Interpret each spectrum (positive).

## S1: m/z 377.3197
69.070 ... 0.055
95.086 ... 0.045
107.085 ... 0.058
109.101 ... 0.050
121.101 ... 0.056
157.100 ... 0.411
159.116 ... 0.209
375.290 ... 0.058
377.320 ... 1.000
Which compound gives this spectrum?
Composition C28H41+; not identified further. Elutes at 13.4 min.
Assigned peaks: 69.070 C5H9+ | 95.086 C7H11+ | 107.085 C8H11+ | 109.101 C8H13+ | 121.101 C9H13+ | 157.100 C12H13+ | 159.116 C12H15+ | 377.320 precursor

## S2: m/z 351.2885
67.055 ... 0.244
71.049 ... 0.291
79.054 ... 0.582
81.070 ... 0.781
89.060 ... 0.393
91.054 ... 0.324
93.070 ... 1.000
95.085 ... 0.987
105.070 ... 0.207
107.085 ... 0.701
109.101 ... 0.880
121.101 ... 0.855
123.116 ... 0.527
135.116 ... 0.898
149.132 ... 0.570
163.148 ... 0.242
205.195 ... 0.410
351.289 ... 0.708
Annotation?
Composition C22H39O3+; not identified further. Elutes at 14.3 min.
Assigned peaks: 67.055 C5H7+ | 71.049 C4H7O+ | 79.054 C6H7+ | 81.070 C6H9+ | 91.054 C7H7+ | 93.070 C7H9+ | 95.085 C7H11+ | 105.070 C8H9+ | 107.085 C8H11+ | 109.101 C8H13+ | 121.101 C9H13+ | 123.116 C9H15+ | 135.116 C10H15+ | 149.132 C11H17+ | 163.148 C12H19+ | 205.195 C15H25+ | 351.289 precursor

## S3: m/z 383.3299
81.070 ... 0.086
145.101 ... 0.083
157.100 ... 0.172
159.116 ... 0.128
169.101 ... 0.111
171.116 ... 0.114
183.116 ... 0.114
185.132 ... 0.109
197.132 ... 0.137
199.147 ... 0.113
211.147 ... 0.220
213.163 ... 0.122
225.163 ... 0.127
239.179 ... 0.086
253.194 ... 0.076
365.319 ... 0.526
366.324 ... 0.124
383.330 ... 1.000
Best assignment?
Composition C27H43O+; not identified further. Elutes at 13.3 min.
Structure candidates, most likely first: 0.08 CC(C)CCCC(C)C1CC=C2C3=C(CCC21C)C1(C)CCC(O)CC1=CC3 as [M+H]+ | 0.06 CC(C)CCCC(C)C1CCC2C3C(O)C=C4CC(O)CCC4(C)C3CC(O)C12C as [M+H-2H2O]+ | 0.86 something else
Assigned peaks: 81.070 C6H9+ | 145.101 C11H13+ | 157.100 C12H13+ | 159.116 C12H15+ | 169.101 C13H13+ | 171.116 C13H15+ | 183.116 C14H15+ | 185.132 C14H17+ | 197.132 C15H17+ | 199.147 C15H19+ | 211.147 C16H19+ | 213.163 C16H21+ | 225.163 C17H21+ | 239.179 C18H23+ | 253.194 C19H25+ | 365.319 C27H41+ | 383.330 precursor

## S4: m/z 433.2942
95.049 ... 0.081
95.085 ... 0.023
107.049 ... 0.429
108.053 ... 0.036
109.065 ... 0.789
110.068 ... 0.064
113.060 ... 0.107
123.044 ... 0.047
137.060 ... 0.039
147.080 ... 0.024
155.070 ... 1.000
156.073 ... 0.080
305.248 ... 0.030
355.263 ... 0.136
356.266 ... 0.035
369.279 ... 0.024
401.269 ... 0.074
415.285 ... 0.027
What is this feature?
Composition C26H41O5+; not identified further. Elutes at 14.1 min.
Assigned peaks: 95.049 C6H7O+ | 107.049 C7H7O+ | 109.065 C7H9O+ | 113.060 C6H9O2+ | 123.044 C7H7O2+ | 155.070 C8H11O3+ | 355.263 C24H35O2+

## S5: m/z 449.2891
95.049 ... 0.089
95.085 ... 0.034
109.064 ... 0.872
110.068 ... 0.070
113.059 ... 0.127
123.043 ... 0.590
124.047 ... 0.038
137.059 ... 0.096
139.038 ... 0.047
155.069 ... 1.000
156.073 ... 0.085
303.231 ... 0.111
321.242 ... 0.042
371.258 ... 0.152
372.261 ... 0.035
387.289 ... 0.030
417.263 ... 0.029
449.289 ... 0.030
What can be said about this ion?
Tentative composition C26H41O6+. Elutes at 13.1 min.
Assigned peaks: 95.049 C6H7O+ | 109.064 C7H9O+ | 113.059 C6H9O2+ | 123.043 C7H7O2+ | 137.059 C8H9O2+ | 139.038 C7H7O3+ | 155.069 C8H11O3+ | 303.231 C20H31O2+ | 321.242 C20H33O3+ | 371.258 C24H35O3+ | 449.289 precursor

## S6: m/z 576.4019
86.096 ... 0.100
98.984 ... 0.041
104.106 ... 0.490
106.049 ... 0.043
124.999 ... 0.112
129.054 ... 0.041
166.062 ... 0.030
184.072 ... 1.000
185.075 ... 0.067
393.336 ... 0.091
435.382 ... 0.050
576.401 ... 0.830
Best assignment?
Composition C30H59NO7P+; not identified further. Likely class: Glycerophospholipids. Elutes at 13.2 min.
Assigned peaks: 86.096 C5H12N+ | 98.984 H4O4P+ | 104.106 C5H14NO+ | 106.049 C3H8NO3+ | 124.999 C2H6O4P+ | 129.054 C6H9O3+ | 184.072 C5H15NO4P+ | 393.336 C25H45O3+ | 435.382 C28H51O3+ | 576.401 precursor

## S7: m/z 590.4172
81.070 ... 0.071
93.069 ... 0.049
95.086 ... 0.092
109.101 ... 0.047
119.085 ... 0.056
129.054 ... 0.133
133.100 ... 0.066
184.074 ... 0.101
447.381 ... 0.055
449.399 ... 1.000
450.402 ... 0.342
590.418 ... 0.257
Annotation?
Composition C31H61NO7P+; not identified further. Elutes at 13.7 min.
Assigned peaks: 81.070 C6H9+ | 93.069 C7H9+ | 95.086 C7H11+ | 109.101 C8H13+ | 119.085 C9H11+ | 129.054 C6H9O3+ | 133.100 C10H13+ | 447.381 C29H51O3+ | 590.418 precursor

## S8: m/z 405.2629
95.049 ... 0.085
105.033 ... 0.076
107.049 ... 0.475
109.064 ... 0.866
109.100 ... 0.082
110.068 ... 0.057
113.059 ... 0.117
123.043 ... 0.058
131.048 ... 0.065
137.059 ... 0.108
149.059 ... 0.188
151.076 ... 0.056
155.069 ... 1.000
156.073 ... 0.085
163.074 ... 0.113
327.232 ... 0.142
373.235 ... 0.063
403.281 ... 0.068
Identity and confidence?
Ion C24H37O5+, likely [M+H]+ of C24H36O5; structure open. Elutes at 12.9 min.
Structure candidates for C24H36O5 [M+H]+, most likely first: 0.13 plakortolide S, CC1(CCCCCCCCCCc2ccc(O)cc2)CC2(C)OC(=O)CC2OO1 | 0.87 something else
Assigned peaks: 95.049 C6H7O+ | 105.033 C7H5O+ | 107.049 C7H7O+ | 109.064 C7H9O+ | 109.100 C8H13+ | 113.059 C6H9O2+ | 123.043 C7H7O2+ | 131.048 C9H7O+ | 137.059 C8H9O2+ | 149.059 C9H9O2+ | 155.069 C8H11O3+ | 163.074 C10H11O2+ | 327.232 C22H31O2+ | 373.235 C23H33O4+

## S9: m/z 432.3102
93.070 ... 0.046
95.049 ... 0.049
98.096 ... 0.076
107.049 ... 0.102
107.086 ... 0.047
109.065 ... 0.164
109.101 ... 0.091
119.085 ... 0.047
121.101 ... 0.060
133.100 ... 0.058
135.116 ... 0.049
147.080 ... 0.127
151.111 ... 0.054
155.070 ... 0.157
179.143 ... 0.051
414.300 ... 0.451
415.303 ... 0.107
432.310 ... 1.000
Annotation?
Composition C26H42NO4+; not identified further. Elutes at 13.5 min.
Assigned peaks: 93.070 C7H9+ | 95.049 C6H7O+ | 98.096 C6H12N+ | 107.049 C7H7O+ | 107.086 C8H11+ | 109.065 C7H9O+ | 109.101 C8H13+ | 119.085 C9H11+ | 121.101 C9H13+ | 133.100 C10H13+ | 135.116 C10H15+ | 147.080 C10H11O+ | 151.111 C10H15O+ | 155.070 C8H11O3+ | 179.143 C12H19O+ | 414.300 C26H40NO3+ | 432.310 precursor

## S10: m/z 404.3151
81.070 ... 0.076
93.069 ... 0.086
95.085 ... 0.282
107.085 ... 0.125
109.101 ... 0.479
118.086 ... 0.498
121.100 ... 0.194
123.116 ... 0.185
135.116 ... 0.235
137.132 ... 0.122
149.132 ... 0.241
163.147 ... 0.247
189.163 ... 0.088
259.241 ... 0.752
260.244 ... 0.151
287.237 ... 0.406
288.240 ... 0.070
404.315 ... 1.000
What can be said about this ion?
Ion C25H42NO3+, likely [M+H]+ of C25H41NO3; structure open. Elutes at 13.1 min.
Assigned peaks: 81.070 C6H9+ | 93.069 C7H9+ | 95.085 C7H11+ | 107.085 C8H11+ | 109.101 C8H13+ | 118.086 C5H12NO2+ | 121.100 C9H13+ | 123.116 C9H15+ | 135.116 C10H15+ | 137.132 C10H17+ | 149.132 C11H17+ | 163.147 C12H19+ | 189.163 C14H21+ | 259.241 C19H31+ | 287.237 C20H31O+ | 404.315 precursor

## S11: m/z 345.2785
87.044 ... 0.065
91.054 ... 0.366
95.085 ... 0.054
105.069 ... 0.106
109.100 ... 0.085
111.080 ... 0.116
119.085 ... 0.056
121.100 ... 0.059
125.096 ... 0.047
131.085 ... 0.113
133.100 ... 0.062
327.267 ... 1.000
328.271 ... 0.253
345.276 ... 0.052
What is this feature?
Composition C23H37O2+; not identified further. Elutes at 12.9 min.
Assigned peaks: 87.044 C4H7O2+ | 91.054 C7H7+ | 95.085 C7H11+ | 105.069 C8H9+ | 109.100 C8H13+ | 111.080 C7H11O+ | 119.085 C9H11+ | 121.100 C9H13+ | 125.096 C8H13O+ | 131.085 C10H11+ | 133.100 C10H13+ | 327.267 C23H35O+ | 345.276 precursor

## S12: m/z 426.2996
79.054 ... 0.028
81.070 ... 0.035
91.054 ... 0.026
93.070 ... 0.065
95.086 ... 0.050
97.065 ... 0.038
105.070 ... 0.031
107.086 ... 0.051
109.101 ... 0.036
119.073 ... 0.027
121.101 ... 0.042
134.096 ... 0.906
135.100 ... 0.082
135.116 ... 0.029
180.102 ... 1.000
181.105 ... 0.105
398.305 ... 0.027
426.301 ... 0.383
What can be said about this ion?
Ion C27H40NO3+, likely [M+H]+ of C27H39NO3; structure open. Elutes at 13.8 min.
Structure candidates for C27H39NO3 [M+H]+, most likely first: 0.44 Spongidepsin, C#CCCCC1CC(C)CCC(C)CC(C)C(=O)N(C)C(Cc2ccccc2)C(=O)O1 | 0.56 something else
Assigned peaks: 93.070 C7H9+ | 95.086 C7H11+ | 107.086 C8H11+ | 121.101 C9H13+ | 134.096 C9H12N+ | 180.102 C10H14NO2+ | 426.301 precursor

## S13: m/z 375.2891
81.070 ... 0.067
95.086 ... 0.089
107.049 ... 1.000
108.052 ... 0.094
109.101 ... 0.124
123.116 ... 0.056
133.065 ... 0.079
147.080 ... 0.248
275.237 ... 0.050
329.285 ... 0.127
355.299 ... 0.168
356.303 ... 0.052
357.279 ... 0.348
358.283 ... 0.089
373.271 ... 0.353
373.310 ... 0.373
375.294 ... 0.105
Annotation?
Ion C24H39O3+, likely [M+H]+ of C24H38O3; structure open. Elutes at 14.2 min.
Assigned peaks: 81.070 C6H9+ | 95.086 C7H11+ | 107.049 C7H7O+ | 109.101 C8H13+ | 123.116 C9H15+ | 133.065 C9H9O+ | 147.080 C10H11O+

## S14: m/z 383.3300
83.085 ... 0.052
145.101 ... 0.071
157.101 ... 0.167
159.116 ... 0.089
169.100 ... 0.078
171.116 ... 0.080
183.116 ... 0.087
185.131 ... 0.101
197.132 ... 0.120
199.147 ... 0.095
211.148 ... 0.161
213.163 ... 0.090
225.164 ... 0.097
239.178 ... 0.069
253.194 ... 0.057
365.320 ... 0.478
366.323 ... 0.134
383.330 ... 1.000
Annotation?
Composition C27H43O+; not identified further. Elutes at 13.4 min.
Structure candidates, most likely first: 0.08 CC(C)CCCC(C)C1CC=C2C3=C(CCC21C)C1(C)CCC(O)CC1=CC3 as [M+H]+ | 0.06 CC(C)CCCC(C)C1CCC2C3C(O)C=C4CC(O)CCC4(C)C3CC(O)C12C as [M+H-2H2O]+ | 0.86 something else
Assigned peaks: 83.085 C6H11+ | 145.101 C11H13+ | 157.101 C12H13+ | 159.116 C12H15+ | 169.100 C13H13+ | 171.116 C13H15+ | 183.116 C14H15+ | 185.131 C14H17+ | 197.132 C15H17+ | 199.147 C15H19+ | 211.148 C16H19+ | 213.163 C16H21+ | 225.164 C17H21+ | 239.178 C18H23+ | 253.194 C19H25+ | 365.320 C27H41+ | 383.330 precursor

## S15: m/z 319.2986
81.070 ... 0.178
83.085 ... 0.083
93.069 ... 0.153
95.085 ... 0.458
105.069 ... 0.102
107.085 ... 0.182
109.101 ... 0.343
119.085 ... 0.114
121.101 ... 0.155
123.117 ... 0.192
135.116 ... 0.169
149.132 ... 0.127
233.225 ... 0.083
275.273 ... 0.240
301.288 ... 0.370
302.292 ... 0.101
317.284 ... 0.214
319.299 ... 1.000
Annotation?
Composition C22H39O+; not identified further. Elutes at 13.1 min.
Assigned peaks: 81.070 C6H9+ | 83.085 C6H11+ | 93.069 C7H9+ | 95.085 C7H11+ | 105.069 C8H9+ | 107.085 C8H11+ | 109.101 C8H13+ | 119.085 C9H11+ | 121.101 C9H13+ | 123.117 C9H15+ | 135.116 C10H15+ | 149.132 C11H17+ | 233.225 C17H29+ | 275.273 C20H35+ | 301.288 C22H37+ | 319.299 precursor

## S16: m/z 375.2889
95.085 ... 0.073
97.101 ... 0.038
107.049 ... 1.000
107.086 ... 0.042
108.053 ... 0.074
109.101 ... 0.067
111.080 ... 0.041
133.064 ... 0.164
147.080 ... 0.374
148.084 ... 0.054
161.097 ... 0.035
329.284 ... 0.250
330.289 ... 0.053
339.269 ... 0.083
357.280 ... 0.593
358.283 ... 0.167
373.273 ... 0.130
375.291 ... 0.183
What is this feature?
Ion C24H39O3+, likely [M+H]+ of C24H38O3; structure open. Elutes at 14.1 min.
Assigned peaks: 95.085 C7H11+ | 107.049 C7H7O+ | 107.086 C8H11+ | 109.101 C8H13+ | 111.080 C7H11O+ | 133.064 C9H9O+ | 147.080 C10H11O+ | 375.291 precursor

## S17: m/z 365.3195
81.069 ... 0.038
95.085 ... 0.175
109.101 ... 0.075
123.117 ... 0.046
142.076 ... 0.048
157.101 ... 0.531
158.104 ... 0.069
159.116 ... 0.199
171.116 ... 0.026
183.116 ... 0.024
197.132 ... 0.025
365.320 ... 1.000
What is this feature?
Tentative composition C27H41+. Elutes at 13.3 min.
Assigned peaks: 81.069 C6H9+ | 95.085 C7H11+ | 109.101 C8H13+ | 123.117 C9H15+ | 157.101 C12H13+ | 159.116 C12H15+ | 171.116 C13H15+ | 183.116 C14H15+ | 197.132 C15H17+ | 365.320 precursor

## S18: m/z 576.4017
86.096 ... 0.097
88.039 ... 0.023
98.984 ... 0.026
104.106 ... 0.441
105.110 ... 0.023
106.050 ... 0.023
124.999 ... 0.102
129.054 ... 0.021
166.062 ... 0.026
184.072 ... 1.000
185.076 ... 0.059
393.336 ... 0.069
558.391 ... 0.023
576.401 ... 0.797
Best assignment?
Level 3: LPC 22:2 | C30H58NO7P | [M+H]+. The chain is known only by its carbons and double bonds. Elutes at 13.2 min.
Assigned peaks: 86.096 C5H12N+ | 104.106 C5H14NO+ | 124.999 C2H6O4P+ | 184.072 C5H15NO4P+ | 393.336 C25H45O3+ | 576.401 precursor

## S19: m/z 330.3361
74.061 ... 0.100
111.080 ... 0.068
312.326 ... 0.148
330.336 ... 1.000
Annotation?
Composition C20H44NO2+; not identified further. Elutes at 13.5 min.
Structure candidates for C20H43NO2 [M+H]+, most likely first: 0.24 1-(2-hydroxyethylamino)octadecan-2-ol, CCCCCCCCCCCCCCCCC(O)CNCCO | 0.08 18-(2-hydroxyethylamino)octadecan-7-ol, CCCCCCC(O)CCCCCCCCCCCNCCO | 0.68 something else
Assigned peaks: 74.061 C3H8NO+ | 111.080 C7H11O+ | 312.326 C20H42NO+ | 330.336 precursor

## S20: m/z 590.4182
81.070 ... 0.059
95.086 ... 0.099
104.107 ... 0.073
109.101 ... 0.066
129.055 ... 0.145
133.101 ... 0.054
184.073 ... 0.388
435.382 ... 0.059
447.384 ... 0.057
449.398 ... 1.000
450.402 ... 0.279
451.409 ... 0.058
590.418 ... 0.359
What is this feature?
Composition C31H61NO7P+; not identified further. Elutes at 13.6 min.
Assigned peaks: 81.070 C6H9+ | 95.086 C7H11+ | 104.107 C5H14NO+ | 109.101 C8H13+ | 129.055 C6H9O3+ | 133.101 C10H13+ | 184.073 C5H15NO4P+ | 435.382 C28H51O3+ | 449.398 C29H53O3+ | 590.418 precursor

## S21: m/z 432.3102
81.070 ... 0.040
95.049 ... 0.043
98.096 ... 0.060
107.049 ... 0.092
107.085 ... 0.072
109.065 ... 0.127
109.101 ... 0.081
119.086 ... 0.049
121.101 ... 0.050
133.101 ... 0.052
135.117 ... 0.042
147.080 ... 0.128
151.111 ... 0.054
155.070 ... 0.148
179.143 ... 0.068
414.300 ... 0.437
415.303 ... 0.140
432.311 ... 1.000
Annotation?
Composition C26H42NO4+; not identified further. Elutes at 13.5 min.
Assigned peaks: 81.070 C6H9+ | 95.049 C6H7O+ | 98.096 C6H12N+ | 107.049 C7H7O+ | 107.085 C8H11+ | 109.065 C7H9O+ | 109.101 C8H13+ | 119.086 C9H11+ | 121.101 C9H13+ | 133.101 C10H13+ | 135.117 C10H15+ | 147.080 C10H11O+ | 151.111 C10H15O+ | 155.070 C8H11O3+ | 414.300 C26H40NO3+ | 432.311 precursor

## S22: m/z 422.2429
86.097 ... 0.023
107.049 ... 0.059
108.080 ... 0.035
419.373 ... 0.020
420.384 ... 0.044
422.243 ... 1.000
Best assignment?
Unknown. Elutes at 13.5 min.

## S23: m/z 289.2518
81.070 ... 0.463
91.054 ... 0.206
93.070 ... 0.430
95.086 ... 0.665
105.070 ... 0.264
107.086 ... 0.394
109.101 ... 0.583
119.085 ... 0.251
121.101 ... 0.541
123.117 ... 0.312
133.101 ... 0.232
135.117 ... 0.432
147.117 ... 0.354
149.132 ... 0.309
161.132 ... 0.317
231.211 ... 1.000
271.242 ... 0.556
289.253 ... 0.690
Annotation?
Composition C20H33O+; not identified further. Elutes at 13.9 min.
Assigned peaks: 81.070 C6H9+ | 91.054 C7H7+ | 93.070 C7H9+ | 95.086 C7H11+ | 105.070 C8H9+ | 107.086 C8H11+ | 109.101 C8H13+ | 119.085 C9H11+ | 121.101 C9H13+ | 123.117 C9H15+ | 133.101 C10H13+ | 135.117 C10H15+ | 147.117 C11H15+ | 149.132 C11H17+ | 161.132 C12H17+ | 231.211 C17H27+ | 271.242 C20H31+ | 289.253 precursor

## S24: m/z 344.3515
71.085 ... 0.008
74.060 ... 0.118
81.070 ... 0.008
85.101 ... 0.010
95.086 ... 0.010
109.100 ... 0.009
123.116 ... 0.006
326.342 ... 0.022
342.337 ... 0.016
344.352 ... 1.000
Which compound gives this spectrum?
Ion C21H46NO2+, likely [M+H]+ of C21H45NO2; structure open. Elutes at 14.2 min.
Assigned peaks: 71.085 C5H11+ | 74.060 C3H8NO+ | 81.070 C6H9+ | 85.101 C6H13+ | 95.086 C7H11+ | 109.100 C8H13+ | 123.116 C9H15+ | 326.342 C21H44NO+ | 344.352 precursor

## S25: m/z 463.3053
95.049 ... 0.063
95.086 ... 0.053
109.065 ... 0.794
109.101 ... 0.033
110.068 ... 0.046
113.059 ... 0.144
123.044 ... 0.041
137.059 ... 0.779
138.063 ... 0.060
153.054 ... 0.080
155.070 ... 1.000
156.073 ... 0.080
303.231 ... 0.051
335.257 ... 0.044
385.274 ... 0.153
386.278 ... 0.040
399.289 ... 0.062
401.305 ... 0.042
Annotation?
Composition C27H43O6+; not identified further. Elutes at 14.3 min.
Assigned peaks: 95.049 C6H7O+ | 95.086 C7H11+ | 109.065 C7H9O+ | 113.059 C6H9O2+ | 123.044 C7H7O2+ | 137.059 C8H9O2+ | 153.054 C8H9O3+ | 155.070 C8H11O3+ | 303.231 C20H31O2+ | 335.257 C21H35O3+ | 385.274 C25H37O3+ | 399.289 C26H39O3+ | 401.305 C26H41O3+

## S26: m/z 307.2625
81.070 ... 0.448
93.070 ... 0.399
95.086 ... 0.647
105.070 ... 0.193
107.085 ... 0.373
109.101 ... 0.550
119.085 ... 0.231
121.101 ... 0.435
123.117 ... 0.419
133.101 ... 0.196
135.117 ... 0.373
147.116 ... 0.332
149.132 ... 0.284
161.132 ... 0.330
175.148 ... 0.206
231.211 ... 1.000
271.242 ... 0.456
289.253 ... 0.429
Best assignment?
Composition C20H35O2+; not identified further. Elutes at 13.8 min.
Assigned peaks: 81.070 C6H9+ | 93.070 C7H9+ | 95.086 C7H11+ | 105.070 C8H9+ | 107.085 C8H11+ | 109.101 C8H13+ | 119.085 C9H11+ | 121.101 C9H13+ | 123.117 C9H15+ | 133.101 C10H13+ | 135.117 C10H15+ | 147.116 C11H15+ | 149.132 C11H17+ | 161.132 C12H17+ | 175.148 C13H19+ | 231.211 C17H27+ | 271.242 C20H31+ | 289.253 C20H33O+

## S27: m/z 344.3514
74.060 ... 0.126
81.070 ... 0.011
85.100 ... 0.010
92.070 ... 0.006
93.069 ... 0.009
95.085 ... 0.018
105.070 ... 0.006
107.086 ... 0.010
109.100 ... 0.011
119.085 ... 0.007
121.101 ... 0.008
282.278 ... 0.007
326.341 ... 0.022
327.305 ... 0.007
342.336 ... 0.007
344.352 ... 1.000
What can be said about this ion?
Ion C21H46NO2+, likely [M+H]+ of C21H45NO2; structure open. Elutes at 14.2 min.
Assigned peaks: 74.060 C3H8NO+ | 81.070 C6H9+ | 85.100 C6H13+ | 92.070 C3H10NO2+ | 93.069 C7H9+ | 95.085 C7H11+ | 107.086 C8H11+ | 109.100 C8H13+ | 121.101 C9H13+ | 282.278 C18H36NO+ | 326.341 C21H44NO+ | 344.352 precursor

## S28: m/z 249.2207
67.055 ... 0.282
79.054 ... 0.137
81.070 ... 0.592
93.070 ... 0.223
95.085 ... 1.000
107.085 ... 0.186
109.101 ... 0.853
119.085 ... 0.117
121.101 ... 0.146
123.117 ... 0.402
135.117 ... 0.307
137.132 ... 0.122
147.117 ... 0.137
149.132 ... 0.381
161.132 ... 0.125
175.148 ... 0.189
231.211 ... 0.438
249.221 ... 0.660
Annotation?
Composition C17H29O+; not identified further. Elutes at 14.3 min.
Assigned peaks: 67.055 C5H7+ | 79.054 C6H7+ | 81.070 C6H9+ | 93.070 C7H9+ | 95.085 C7H11+ | 107.085 C8H11+ | 109.101 C8H13+ | 119.085 C9H11+ | 121.101 C9H13+ | 123.117 C9H15+ | 135.117 C10H15+ | 137.132 C10H17+ | 147.117 C11H15+ | 149.132 C11H17+ | 161.132 C12H17+ | 175.148 C13H19+ | 231.211 C17H27+ | 249.221 precursor

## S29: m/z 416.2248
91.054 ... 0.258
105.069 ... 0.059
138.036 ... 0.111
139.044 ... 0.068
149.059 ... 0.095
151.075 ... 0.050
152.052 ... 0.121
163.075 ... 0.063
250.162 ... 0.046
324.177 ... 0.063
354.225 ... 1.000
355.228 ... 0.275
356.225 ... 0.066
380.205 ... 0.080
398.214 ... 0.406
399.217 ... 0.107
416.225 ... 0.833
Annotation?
Ion C24H34NO3S+, likely [M+H]+ of C24H33NO3S; structure open. Elutes at 13.5 min.
Assigned peaks: 91.054 C7H7+ | 105.069 C8H9+ | 138.036 C7H8NS+ | 149.059 C9H9O2+ | 151.075 C9H11O2+ | 152.052 C8H10NS+ | 163.075 C10H11O2+ | 250.162 C15H24NS+ | 324.177 C21H26NS+ | 354.225 C23H32NS+ | 398.214 C24H32NO2S+ | 416.225 precursor

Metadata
Source: Discodermia (sponge)
Extract: dichloromethane-methanol (1:1)
Method: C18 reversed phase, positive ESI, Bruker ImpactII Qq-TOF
Material: frozen sponge tissue
Setting: Solomon Islands
Data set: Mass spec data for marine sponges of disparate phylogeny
Keywords: Marine sponge, Natural products
